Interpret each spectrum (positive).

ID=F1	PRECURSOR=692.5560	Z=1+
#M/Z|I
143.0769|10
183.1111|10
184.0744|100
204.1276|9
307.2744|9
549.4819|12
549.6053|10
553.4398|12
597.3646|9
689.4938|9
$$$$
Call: Lipid: PC O-30:0 (C38H78NO7P, [M+H]+). Sum composition; the individual chains are not resolved. tR 9.5 min.

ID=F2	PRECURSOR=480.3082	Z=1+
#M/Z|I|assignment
105.0656|8|
121.1015|9|C9H13+
125.0982|8|
135.1149|11|
164.9343|8|
188.0203|8|
279.1134|8|
309.2603|8|
339.2904|100|C21H39O3+
340.2927|15|
$$$$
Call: [M+H]+ of LPE 18:1, C23H46NO7P (rule-based lipid annotation). The chain is known only by its carbons and double bonds. tR 6.8 min.

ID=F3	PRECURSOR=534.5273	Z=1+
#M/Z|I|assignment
122.1061|28|
137.1316|25|
174.1507|42|
264.2697|100|C18H34N+
280.2601|34|
282.2758|30|
284.2971|27|
494.5247|35|
520.5920|42|
531.4971|28|
$$$$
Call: Fragments are those of a ceramide. Mass fits Cer 18:1;O2/17:0, C35H69NO3, as [M+H-H2O]+. tR 11.0 min.

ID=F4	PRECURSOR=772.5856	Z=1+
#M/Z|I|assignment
123.1196|6|
133.0856|8|
184.0725|100|
185.0740|8|
627.5262|17|
628.5275|8|
630.5463|5|C40H72NO4+
725.5385|5|
727.4529|6|
772.5933|10|precursor
$$$$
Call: Composition C43H83NO8P+; not identified further. Likely class: Glycerophospholipids. (p = 0.91). tR 12.8 min.

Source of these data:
Species named by the depositors: Homo sapiens
MS platform: maXis
Study design: Co-cultures of cystic fibrosis sputum samples with fermented food samples were grown in the WinCF system. Designs include fermented foods alone, sputum alone, sputum with food, and fermented foods at varying pH.
Material: fermented food
Food sample: FF13
Project: CF Sputum vs. Food
Accession: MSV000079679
